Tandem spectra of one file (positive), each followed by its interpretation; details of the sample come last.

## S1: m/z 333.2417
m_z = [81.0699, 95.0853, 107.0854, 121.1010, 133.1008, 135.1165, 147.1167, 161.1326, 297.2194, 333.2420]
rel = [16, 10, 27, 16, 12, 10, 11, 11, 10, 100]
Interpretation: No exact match. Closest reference: FA 18:3;O ([M+H-H2O]+ 277.2162), shifted by +56.0262 (+C3H4O). Ion formula C21H33O3+. The formula is firmer than the structure. Retention time: 4.3 min.
Fragment ions: 81.0699 C6H9+; 95.0853 C7H11+; 107.0854 C8H11+; 121.1010 C9H13+; 133.1008 C10H13+; 135.1165 C10H15+; 147.1167 C11H15+; 161.1326 C12H17+; 333.2420 precursor

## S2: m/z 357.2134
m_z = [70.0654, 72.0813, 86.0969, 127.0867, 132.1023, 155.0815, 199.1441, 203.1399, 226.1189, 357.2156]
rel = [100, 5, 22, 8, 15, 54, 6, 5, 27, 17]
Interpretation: Likely formula C16H28N4O5 ([M+H]+, ion C16H29N4O5+). Likely class: Polypeptides. Estimated probability 0.99. Retention time: 3.0 min.
Chance of each structure for C16H28N4O5 [M+H]+: 0.12 CC(C)CC(NC(=O)C(C)NC(=O)CNC(=O)C1CCCN1)C(=O)O (in silico); 0.06 CCC(C)C(NC(=O)C(C)NC(=O)CNC(=O)C1CCCN1)C(=O)O (in silico); 0.82 none of these
Fragment ions: 70.0654 C4H8N+; 72.0813 C4H10N+; 86.0969 C5H12N+; 127.0867 C6H11N2O+; 132.1023 C6H14NO2+; 155.0815 C7H11N2O2+; 199.1441 C10H19N2O2+; 203.1399 C9H19N2O3+; 226.1189 C10H16N3O3+; 357.2156 precursor

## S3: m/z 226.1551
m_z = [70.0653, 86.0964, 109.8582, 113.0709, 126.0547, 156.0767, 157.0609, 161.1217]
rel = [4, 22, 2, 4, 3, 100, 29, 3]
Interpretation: The ion is C11H20N3O2+. This ion alone may not settle the call. Estimated probability 0.93. Retention time: 2.6 min.
Fragment ions: 86.0964 C5H12N+; 156.0767 C6H10N3O2+

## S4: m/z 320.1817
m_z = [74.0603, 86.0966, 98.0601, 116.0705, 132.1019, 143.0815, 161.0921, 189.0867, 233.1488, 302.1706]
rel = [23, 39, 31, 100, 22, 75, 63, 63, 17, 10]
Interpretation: Likely formula C13H25N3O6 ([M+H]+, ion C13H26N3O6+). Likely class: Carboxylic acids and derivatives. Estimated probability 0.98. Retention time: 0.7 min.
Chance of each structure for C13H25N3O6 [M+H]+: 0.11 Ser-Thr-Ile, CCC(C)C(NC(=O)C(NC(=O)C(N)CO)C(C)O)C(=O)O; 0.10 Ser-Thr-Leu, CC(C)CC(NC(=O)C(NC(=O)C(N)CO)C(C)O)C(=O)O; 0.79 none of these
Fragment ions: 74.0603 C3H8NO+; 86.0966 C5H12N+; 98.0601 C5H8NO+; 116.0705 C5H10NO2+; 132.1019 C6H14NO2+; 143.0815 C6H11N2O2+; 161.0921 C6H13N2O3+; 189.0867 C7H13N2O4+; 233.1488 C10H21N2O4+; 302.1706 C13H24N3O5+

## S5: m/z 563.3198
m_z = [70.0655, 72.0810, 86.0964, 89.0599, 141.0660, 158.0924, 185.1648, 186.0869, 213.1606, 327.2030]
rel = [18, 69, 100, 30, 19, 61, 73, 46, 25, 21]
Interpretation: Likely formula C27H42N6O7 ([M+H]+, ion C27H43N6O7+). Estimated probability 0.92. Retention time: 2.9 min.
Fragment ions: 70.0655 C4H8N+; 72.0810 C4H10N+; 86.0964 C5H12N+; 141.0660 C6H9N2O2+; 158.0924 C6H12N3O2+; 185.1648 C10H21N2O+; 186.0869 C7H12N3O3+; 213.1606 C11H21N2O2+; 327.2030 C15H27N4O4+

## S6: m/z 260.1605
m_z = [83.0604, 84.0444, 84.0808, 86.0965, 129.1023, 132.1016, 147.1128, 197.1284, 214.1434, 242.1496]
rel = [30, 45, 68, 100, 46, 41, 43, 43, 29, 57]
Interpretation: Likely formula C11H21N3O4 ([M+H]+, ion C11H22N3O4+). Estimated probability 0.99. Retention time: 0.6 min.
Fragment ions: 83.0604 C4H7N2+; 84.0444 C4H6NO+; 84.0808 C5H10N+; 86.0965 C5H12N+; 129.1023 C6H13N2O+; 132.1016 C6H14NO2+; 147.1128 C6H15N2O2+; 197.1284 C10H17N2O2+; 242.1496 C11H20N3O3+

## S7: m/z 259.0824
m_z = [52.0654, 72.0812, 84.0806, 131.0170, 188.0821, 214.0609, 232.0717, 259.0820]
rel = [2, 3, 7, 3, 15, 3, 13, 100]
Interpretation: Likely formula C12H10N4O3 ([M+H]+, ion C12H11N4O3+). Likely class: Pteridines and derivatives. Estimated probability 0.93. Retention time: 2.4 min.
Chance of each structure for C12H10N4O3 [M+H]+: 0.09 8-methoxy-7-methyl-1H-benzo[g]pteridine-2,4-dione, COc1cc2nc3[nH]c(=O)[nH]c(=O)c3nc2cc1C; 0.07 11-hydroxylumichrome, Cc1cc2nc3[nH]c(=O)[nH]c(=O)c3nc2cc1CO; 0.84 none of these
Fragment ions: 188.0821 C10H10N3O+; 214.0609 C11H8N3O2+; 232.0717 C11H10N3O3+; 259.0820 precursor

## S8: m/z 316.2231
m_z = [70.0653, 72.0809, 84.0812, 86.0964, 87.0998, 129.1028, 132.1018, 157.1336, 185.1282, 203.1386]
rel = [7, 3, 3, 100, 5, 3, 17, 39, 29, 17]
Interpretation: Likely formula C15H29N3O4 ([M+H]+, ion C15H30N3O4+). Estimated probability 0.99. Retention time: 2.7 min.
Chance of each structure for C15H29N3O4 [M+H]+: 0.13 Leu-Ala-Leu, CC(C)CC(N)C(=O)NC(C)C(=O)NC(CC(C)C)C(=O)O; 0.87 none of these
Fragment ions: 70.0653 C4H8N+; 86.0964 C5H12N+; 132.1018 C6H14NO2+; 157.1336 C8H17N2O+; 185.1282 C9H17N2O2+; 203.1386 C9H19N2O3+

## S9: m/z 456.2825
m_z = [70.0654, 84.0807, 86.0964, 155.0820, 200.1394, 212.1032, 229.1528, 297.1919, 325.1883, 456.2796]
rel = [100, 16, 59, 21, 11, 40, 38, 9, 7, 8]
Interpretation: Likely formula C21H37N5O6 ([M+H]+, ion C21H38N5O6+). Likely class: Polypeptides. Estimated probability 0.97. Retention time: 2.9 min.
Fragment ions: 70.0654 C4H8N+; 84.0807 C5H10N+; 86.0964 C5H12N+; 155.0820 C7H11N2O2+; 200.1394 C9H18N3O2+; 212.1032 C9H14N3O3+; 297.1919 C14H25N4O3+; 456.2796 precursor

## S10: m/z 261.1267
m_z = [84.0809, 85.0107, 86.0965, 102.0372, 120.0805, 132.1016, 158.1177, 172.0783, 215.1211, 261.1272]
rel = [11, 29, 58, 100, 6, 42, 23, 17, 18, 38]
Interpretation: Likely formula C11H20N2O3S ([M+H]+, ion C11H21N2O3S+). Likely class: Carboxylic acids and derivatives. Estimated probability 0.99. Retention time: 2.4 min.
Fragment ions: 84.0809 C5H10N+; 85.0107 C4H5S+; 86.0965 C5H12N+; 102.0372 C4H8NS+; 120.0805 C8H10N+; 132.1016 C6H14NO2+; 158.1177 C8H16NO2+; 172.0783 C8H14NOS+; 215.1211 C10H19N2OS+; 261.1272 precursor

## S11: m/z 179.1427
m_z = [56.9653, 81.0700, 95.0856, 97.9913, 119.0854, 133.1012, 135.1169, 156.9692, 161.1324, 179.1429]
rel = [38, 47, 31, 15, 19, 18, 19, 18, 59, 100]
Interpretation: The ion is C12H19O+. Estimated probability 1.00. Retention time: 5.3 min.
Fragment ions: 81.0700 C6H9+; 95.0856 C7H11+; 119.0854 C9H11+; 133.1012 C10H13+; 135.1169 C10H15+; 161.1324 C12H17+; 179.1429 precursor

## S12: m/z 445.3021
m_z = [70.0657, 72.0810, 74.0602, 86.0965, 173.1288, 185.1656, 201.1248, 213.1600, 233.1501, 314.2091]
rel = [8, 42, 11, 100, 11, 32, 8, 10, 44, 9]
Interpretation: Likely formula C21H40N4O6 ([M+H]+, ion C21H41N4O6+). Estimated probability 0.97. Retention time: 3.0 min.
Fragment ions: 70.0657 C4H8N+; 72.0810 C4H10N+; 74.0602 C3H8NO+; 86.0965 C5H12N+; 173.1288 C8H17N2O2+; 185.1656 C10H21N2O+; 213.1600 C11H21N2O2+; 233.1501 C10H21N2O4+

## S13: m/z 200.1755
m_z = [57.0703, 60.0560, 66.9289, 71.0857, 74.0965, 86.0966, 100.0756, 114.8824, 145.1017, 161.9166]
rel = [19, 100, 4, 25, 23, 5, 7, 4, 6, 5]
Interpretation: Likely formula C10H21N3O ([M+H]+, ion C10H22N3O+). Estimated probability 0.99. Retention time: 3.7 min.
Chance of each structure for C10H21N3O [M+H]+: 0.10 N-(diaminomethylidene)nonanamide, CCCCCCCCC(=O)N=C(N)N (in silico); 0.90 none of these
Fragment ions: 57.0703 C4H9+; 71.0857 C5H11+; 74.0965 C4H12N+; 86.0966 C5H12N+; 100.0756 C5H10NO+

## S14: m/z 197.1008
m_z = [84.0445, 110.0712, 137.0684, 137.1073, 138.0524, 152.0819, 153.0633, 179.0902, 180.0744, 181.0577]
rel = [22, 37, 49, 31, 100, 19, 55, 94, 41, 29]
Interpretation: C6H14N4O2, [M+Na]+: Arginine or an isomer (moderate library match). C(=N)(N)NCCCC(N)C(=O)O. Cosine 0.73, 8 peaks. Retention time: 0.3 min.
Fragment ions: 110.0712 C5H8N3+; 137.0684 C5H10N2NaO+; 138.0524 C5H9NNaO2+; 179.0902 C6H12N4NaO+; 180.0744 C6H11N3NaO2+

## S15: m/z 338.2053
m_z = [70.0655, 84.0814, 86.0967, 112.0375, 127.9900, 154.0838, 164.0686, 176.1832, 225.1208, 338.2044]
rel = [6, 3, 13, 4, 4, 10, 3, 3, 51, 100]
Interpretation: Likely formula C15H29N3O4 ([M+Na]+, ion C15H29N3NaO4+). Estimated probability 0.96. Retention time: 2.6 min.
Fragment ions: 70.0655 C4H8N+; 84.0814 C5H10N+; 86.0967 C5H12N+; 112.0375 C3H7NNaO2+; 154.0838 C6H13NNaO2+; 164.0686 C7H11NNaO2+; 225.1208 C9H18N2NaO3+; 338.2044 precursor

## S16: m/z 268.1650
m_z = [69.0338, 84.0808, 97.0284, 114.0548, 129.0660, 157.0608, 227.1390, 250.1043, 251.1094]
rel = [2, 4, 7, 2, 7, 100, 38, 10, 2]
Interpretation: The ion is C13H22N3O3+. This ion alone may not settle the call. Estimated probability 0.96. Retention time: 4.2 min.
Fragment ions: 84.0808 C5H10N+; 97.0284 C5H5O2+; 129.0660 C5H9N2O2+; 157.0608 C6H9N2O3+; 227.1390 C11H19N2O3+

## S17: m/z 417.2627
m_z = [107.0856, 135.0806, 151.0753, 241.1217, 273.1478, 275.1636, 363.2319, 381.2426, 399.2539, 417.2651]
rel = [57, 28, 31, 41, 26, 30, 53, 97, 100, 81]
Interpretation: The ion is C25H37O5+. Estimated probability 1.00. Retention time: 4.2 min.
Fragment ions: 107.0856 C8H11+; 135.0806 C9H11O+; 151.0753 C9H11O2+; 241.1217 C16H17O2+; 273.1478 C17H21O3+; 275.1636 C17H23O3+; 363.2319 C25H31O2+; 381.2426 C25H33O3+; 399.2539 C25H35O4+; 417.2651 precursor

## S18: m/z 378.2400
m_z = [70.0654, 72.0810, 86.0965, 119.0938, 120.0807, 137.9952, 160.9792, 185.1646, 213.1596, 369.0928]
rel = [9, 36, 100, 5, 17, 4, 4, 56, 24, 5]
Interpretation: Likely formula C20H31N3O4 ([M+H]+, ion C20H32N3O4+). Likely class: Polypeptides. Estimated probability 0.99. Retention time: 3.1 min.
Chance of each structure for C20H31N3O4 [M+H]+: 0.44 Ile-Val-Phe, CCC(C)C(N)C(=O)NC(C(=O)NC(Cc1ccccc1)C(=O)O)C(C)C; 0.04 Leu-Val-Phe, CC(C)CC(N)C(=O)NC(C(=O)NC(Cc1ccccc1)C(=O)O)C(C)C; 0.03 Val-Ile-Phe, CCC(C)C(NC(=O)C(N)C(C)C)C(=O)NC(Cc1ccccc1)C(=O)O; 0.49 none of these
Fragment ions: 70.0654 C4H8N+; 72.0810 C4H10N+; 86.0965 C5H12N+; 120.0807 C8H10N+; 185.1646 C10H21N2O+; 213.1596 C11H21N2O2+

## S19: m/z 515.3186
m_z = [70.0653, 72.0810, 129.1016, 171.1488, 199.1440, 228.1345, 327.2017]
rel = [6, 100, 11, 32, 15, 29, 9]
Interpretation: Likely formula C23H42N6O7 ([M+H]+, ion C23H43N6O7+). Estimated probability 0.94. Retention time: 2.0 min.
Fragment ions: 70.0653 C4H8N+; 72.0810 C4H10N+; 129.1016 C6H13N2O+; 171.1488 C9H19N2O+; 199.1440 C10H19N2O2+; 228.1345 C10H18N3O3+; 327.2017 C15H27N4O4+

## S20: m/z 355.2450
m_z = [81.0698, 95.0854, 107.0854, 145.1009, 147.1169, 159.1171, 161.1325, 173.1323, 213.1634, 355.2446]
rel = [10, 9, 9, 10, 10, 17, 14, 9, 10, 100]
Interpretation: Ion C18H36NaO5+; neutral C18H36O5, RDBE 1; structure open. Retention time: 4.5 min.
Fragment ions: 81.0698 C6H9+; 95.0854 C7H11+; 107.0854 C8H11+; 145.1009 C11H13+; 147.1169 C11H15+; 159.1171 C12H15+; 161.1325 C12H17+; 173.1323 C13H17+; 213.1634 C16H21+; 355.2446 precursor

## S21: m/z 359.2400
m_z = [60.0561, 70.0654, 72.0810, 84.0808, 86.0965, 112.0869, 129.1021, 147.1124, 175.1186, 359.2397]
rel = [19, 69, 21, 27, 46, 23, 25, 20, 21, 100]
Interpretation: Likely formula C15H30N6O4 ([M+H]+, ion C15H31N6O4+). Estimated probability 0.99. Retention time: 0.4 min.
Fragment ions: 70.0654 C4H8N+; 72.0810 C4H10N+; 84.0808 C5H10N+; 86.0965 C5H12N+; 112.0869 C5H10N3+; 129.1021 C6H13N2O+; 147.1124 C6H15N2O2+; 175.1186 C6H15N4O2+; 359.2397 precursor

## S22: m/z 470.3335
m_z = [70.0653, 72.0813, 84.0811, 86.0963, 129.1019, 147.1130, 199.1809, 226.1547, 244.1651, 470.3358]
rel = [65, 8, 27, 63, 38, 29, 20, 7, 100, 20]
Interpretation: Likely formula C23H43N5O5 ([M+H]+, ion C23H44N5O5+). Likely class: Polypeptides. Estimated probability 0.98. Retention time: 2.6 min.
Fragment ions: 70.0653 C4H8N+; 72.0813 C4H10N+; 84.0811 C5H10N+; 86.0963 C5H12N+; 129.1019 C6H13N2O+; 147.1130 C6H15N2O2+; 199.1809 C11H23N2O+; 226.1547 C11H20N3O2+; 244.1651 C11H22N3O3+; 470.3358 precursor

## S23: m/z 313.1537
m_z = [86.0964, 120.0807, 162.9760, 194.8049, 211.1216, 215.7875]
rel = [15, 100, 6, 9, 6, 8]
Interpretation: Likely formula C18H20N2O3 ([M+H]+, ion C18H21N2O3+). Estimated probability 0.96. Retention time: 2.9 min.
Chance of each structure for C18H20N2O3 [M+H]+: 0.46 Phe-Phe, NC(Cc1ccccc1)C(=O)NC(Cc1ccccc1)C(=O)O; 0.54 none of these
Fragment ions: 86.0964 C5H12N+; 120.0807 C8H10N+

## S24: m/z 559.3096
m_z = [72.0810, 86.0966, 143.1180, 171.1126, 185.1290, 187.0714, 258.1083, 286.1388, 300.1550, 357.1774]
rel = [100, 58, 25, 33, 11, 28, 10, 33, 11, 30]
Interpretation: Likely formula C24H42N6O9 ([M+H]+, ion C24H43N6O9+). Estimated probability 0.93. Retention time: 2.2 min.
Fragment ions: 72.0810 C4H10N+; 86.0966 C5H12N+; 143.1180 C7H15N2O+; 171.1126 C8H15N2O2+; 185.1290 C9H17N2O2+; 187.0714 C7H11N2O4+; 258.1083 C10H16N3O5+; 286.1388 C12H20N3O5+; 300.1550 C13H22N3O5+; 357.1774 C15H25N4O6+

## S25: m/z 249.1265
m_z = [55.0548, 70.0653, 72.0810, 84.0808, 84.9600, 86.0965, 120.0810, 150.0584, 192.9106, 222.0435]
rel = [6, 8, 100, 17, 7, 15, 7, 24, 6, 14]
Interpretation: C10H20N2O3S, [M+H]+: CSCCC(NC(=O)C(N)C(C)C)C(=O)O or an isomer (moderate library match). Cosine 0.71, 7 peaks. Retention time: 0.5 min.
Fragment ions: 55.0548 C4H7+; 70.0653 C4H8N+; 72.0810 C4H10N+; 84.0808 C5H10N+; 86.0965 C5H12N+; 150.0584 C5H12NO2S+

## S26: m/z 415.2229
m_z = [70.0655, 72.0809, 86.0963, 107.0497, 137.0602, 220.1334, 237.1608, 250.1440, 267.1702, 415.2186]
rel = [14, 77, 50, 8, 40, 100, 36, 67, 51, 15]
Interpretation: Likely formula C23H30N2O5 ([M+H]+, ion C23H31N2O5+). Likely class: Phenols. Estimated probability 0.98. Retention time: 3.3 min.
Chance of each structure for C23H30N2O5 [M+H]+: 0.21 COc1cc(CCC(=O)NCCCCNC(=O)CCc2ccc(O)cc2)ccc1O (in silico); 0.79 none of these
Fragment ions: 70.0655 C4H8N+; 72.0809 C4H10N+; 86.0963 C5H12N+; 107.0497 C7H7O+; 137.0602 C8H9O2+; 220.1334 C13H18NO2+; 250.1440 C14H20NO3+; 267.1702 C14H23N2O3+; 415.2186 precursor

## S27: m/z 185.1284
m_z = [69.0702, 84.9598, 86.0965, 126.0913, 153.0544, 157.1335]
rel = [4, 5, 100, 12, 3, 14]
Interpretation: The ion is C9H17N2O2+. Likely class: Carboxylic acids and derivatives. Estimated probability 1.00. Retention time: 2.7 min.
Fragment ions: 86.0965 C5H12N+; 126.0913 C7H12NO+; 157.1335 C8H17N2O+

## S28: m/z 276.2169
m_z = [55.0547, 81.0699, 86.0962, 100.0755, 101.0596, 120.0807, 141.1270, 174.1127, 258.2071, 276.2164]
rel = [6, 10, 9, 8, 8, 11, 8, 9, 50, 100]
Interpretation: Likely formula C14H29NO4 ([M+H]+, ion C14H30NO4+). Estimated probability 0.81. Retention time: 2.7 min.
Fragment ions: 55.0547 C4H7+; 81.0699 C6H9+; 86.0962 C5H12N+; 100.0755 C5H10NO+; 101.0596 C5H9O2+; 120.0807 C8H10N+; 141.1270 C9H17O+; 174.1127 C8H16NO3+; 258.2071 C14H28NO3+; 276.2164 precursor

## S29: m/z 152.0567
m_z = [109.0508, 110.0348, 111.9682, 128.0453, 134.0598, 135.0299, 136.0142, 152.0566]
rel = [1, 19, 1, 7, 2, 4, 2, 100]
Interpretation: The ion is C5H6N5O+. Likely class: Imidazopyrimidines. Estimated probability 1.00. Retention time: 0.5 min.
Fragment ions: 109.0508 C4H5N4+; 110.0348 C4H4N3O+; 135.0299 C5H3N4O+; 152.0566 precursor

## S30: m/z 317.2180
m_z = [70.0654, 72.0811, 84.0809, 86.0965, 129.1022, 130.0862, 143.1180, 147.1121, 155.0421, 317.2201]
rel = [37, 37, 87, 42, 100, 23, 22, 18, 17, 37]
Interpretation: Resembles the [M+H]+ spectrum of isoleucylisoleucyllysine (CCC(C)C(N)C(=O)NC(C(=O)NC(CCCCN)C(=O)O)C(C)CC, m/z 373.2809); the precursor differs by -C4H8. That gives C14H28N4O4 ([M+H]+). The formula is firmer than the structure. Retention time: 0.4 min.
Fragment ions: 70.0654 C4H8N+; 72.0811 C4H10N+; 84.0809 C5H10N+; 86.0965 C5H12N+; 129.1022 C6H13N2O+; 130.0862 C6H12NO2+; 143.1180 C7H15N2O+; 147.1121 C6H15N2O2+; 317.2201 precursor

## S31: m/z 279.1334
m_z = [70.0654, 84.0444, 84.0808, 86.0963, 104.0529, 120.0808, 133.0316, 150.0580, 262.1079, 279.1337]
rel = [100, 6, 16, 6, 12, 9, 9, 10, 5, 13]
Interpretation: Likely formula C14H18N2O4 ([M+H]+, ion C14H19N2O4+). Likely class: Carboxylic acids and derivatives. Estimated probability 0.93. Retention time: 0.5 min.
Chance of each structure for C14H18N2O4 [M+H]+: 0.59 prolyltyrosine, O=C(O)C(Cc1ccc(O)cc1)NC(=O)C1CCCN1; 0.41 none of these
Fragment ions: 70.0654 C4H8N+; 84.0444 C4H6NO+; 84.0808 C5H10N+; 86.0963 C5H12N+; 120.0808 C8H10N+; 262.1079 C14H16NO4+; 279.1337 precursor

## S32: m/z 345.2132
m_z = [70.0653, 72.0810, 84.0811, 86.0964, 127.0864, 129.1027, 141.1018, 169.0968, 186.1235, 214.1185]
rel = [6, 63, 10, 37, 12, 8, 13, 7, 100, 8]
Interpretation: Likely formula C15H28N4O5 ([M+H]+, ion C15H29N4O5+). Estimated probability 0.96. Retention time: 2.1 min.
Chance of each structure for C15H28N4O5 [M+H]+: 0.11 Asn-Val-Ile, CCC(C)C(NC(=O)C(NC(=O)C(N)CC(N)=O)C(C)C)C(=O)O; 0.05 Asn-Val-Leu, CC(C)CC(NC(=O)C(NC(=O)C(N)CC(N)=O)C(C)C)C(=O)O; 0.84 none of these
Fragment ions: 70.0653 C4H8N+; 72.0810 C4H10N+; 84.0811 C5H10N+; 86.0964 C5H12N+; 127.0864 C6H11N2O+; 129.1027 C6H13N2O+; 141.1018 C7H13N2O+; 169.0968 C8H13N2O2+; 186.1235 C8H16N3O2+; 214.1185 C9H16N3O3+

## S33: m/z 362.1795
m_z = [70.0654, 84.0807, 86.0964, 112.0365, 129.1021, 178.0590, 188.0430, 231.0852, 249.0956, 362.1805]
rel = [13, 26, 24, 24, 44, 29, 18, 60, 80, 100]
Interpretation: Likely formula C15H25N5O4 ([M+Na]+, ion C15H25N5NaO4+). Likely class: Polypeptides. Estimated probability 0.96. Retention time: 0.4 min.
Chance of each structure for C15H25N5O4 [M+Na]+: 0.06 CCC(C)C(NC(=O)C(Cc1cnc[nH]1)NC(=O)C(C)N)C(=O)O; 0.04 CC(C)CC(NC(=O)C(Cc1cnc[nH]1)NC(=O)C(C)N)C(=O)O; 0.90 none of these
Fragment ions: 70.0654 C4H8N+; 84.0807 C5H10N+; 86.0964 C5H12N+; 112.0365 C3H7NNaO2+; 129.1021 C6H13N2O+; 178.0590 C6H9N3NaO2+; 188.0430 C7H7N3NaO2+; 231.0852 C9H12N4NaO2+; 249.0956 C9H14N4NaO3+; 362.1805 precursor

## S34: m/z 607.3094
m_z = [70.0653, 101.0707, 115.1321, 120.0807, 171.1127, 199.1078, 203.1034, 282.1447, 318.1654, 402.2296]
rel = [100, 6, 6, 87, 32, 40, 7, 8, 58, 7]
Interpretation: Likely formula C28H42N6O9 ([M+H]+, ion C28H43N6O9+). Estimated probability 0.92. Retention time: 2.5 min.
Chance of each structure for C28H42N6O9 [M+H]+: 0.18 CC(N)C(=O)NC(C)C(=O)NC(Cc1ccccc1)C(=O)N1CCCC1C(=O)NC(C(=O)NC(C(=O)O)C(C)O)C(C)O (in silico); 0.82 none of these
Fragment ions: 70.0653 C4H8N+; 101.0707 C4H9N2O+; 120.0807 C8H10N+; 171.1127 C8H15N2O2+; 199.1078 C9H15N2O3+; 282.1447 C13H20N3O4+; 318.1654 C13H24N3O6+

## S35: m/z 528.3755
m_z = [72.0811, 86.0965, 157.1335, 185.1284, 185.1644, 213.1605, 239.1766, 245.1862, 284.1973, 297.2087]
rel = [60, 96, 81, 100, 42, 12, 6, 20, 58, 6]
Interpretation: Likely formula C26H49N5O6 ([M+H]+, ion C26H50N5O6+). Likely class: Carboxylic acids and derivatives. Estimated probability 0.99. Retention time: 3.6 min.
Fragment ions: 72.0811 C4H10N+; 86.0965 C5H12N+; 157.1335 C8H17N2O+; 185.1284 C9H17N2O2+; 185.1644 C10H21N2O+; 213.1605 C11H21N2O2+; 245.1862 C12H25N2O3+; 284.1973 C14H26N3O3+

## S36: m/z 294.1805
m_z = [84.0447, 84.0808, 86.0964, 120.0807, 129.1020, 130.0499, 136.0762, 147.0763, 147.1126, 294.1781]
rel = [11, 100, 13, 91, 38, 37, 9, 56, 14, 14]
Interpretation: The ion is C15H24N3O3+. Estimated probability 1.00. Retention time: 0.4 min.
Fragment ions: 84.0447 C4H6NO+; 84.0808 C5H10N+; 86.0964 C5H12N+; 120.0807 C8H10N+; 129.1020 C6H13N2O+; 130.0499 C5H8NO3+; 136.0762 C8H10NO+; 147.0763 C5H11N2O3+; 147.1126 C6H15N2O2+; 294.1781 precursor

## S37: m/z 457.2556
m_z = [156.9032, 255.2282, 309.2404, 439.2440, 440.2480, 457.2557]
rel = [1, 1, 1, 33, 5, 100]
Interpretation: The ion is C25H38NaO6+. Estimated probability 0.94. Retention time: 4.2 min.
Fragment ions: 439.2440 C25H36NaO5+; 457.2557 precursor

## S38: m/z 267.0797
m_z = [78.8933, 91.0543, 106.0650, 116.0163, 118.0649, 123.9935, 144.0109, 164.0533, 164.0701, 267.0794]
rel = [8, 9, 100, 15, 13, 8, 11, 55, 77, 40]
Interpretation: Likely formula C12H14N2O3S ([M+H]+, ion C12H15N2O3S+). Likely class: Carboxylic acids and derivatives. Estimated probability 0.90. Retention time: 3.0 min.
Chance of each structure for C12H14N2O3S [M+H]+: 0.20 O=C(O)CNC(=O)C1CSC(c2ccccc2)N1 (in silico); 0.04 (2-aminoacetyl) 2-phenyl-1,3-thiazolidine-4-carboxylate, NCC(=O)OC(=O)C1CSC(c2ccccc2)N1; 0.76 none of these
Fragment ions: 91.0543 C7H7+; 106.0650 C7H8N+; 116.0163 C4H6NOS+; 118.0649 C8H8N+; 144.0109 C5H6NO2S+; 164.0533 C9H10NS+; 164.0701 C9H10NO2+; 267.0794 precursor

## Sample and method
Source: Rattus norvegicus
Mass spectrometer: Q Exactive
Material: cecum
Extract: 50% MeOH
Setting: site NY
Method: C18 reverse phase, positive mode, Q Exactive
Data set: CMI - SEED - Cecum Metabolomics
Accession: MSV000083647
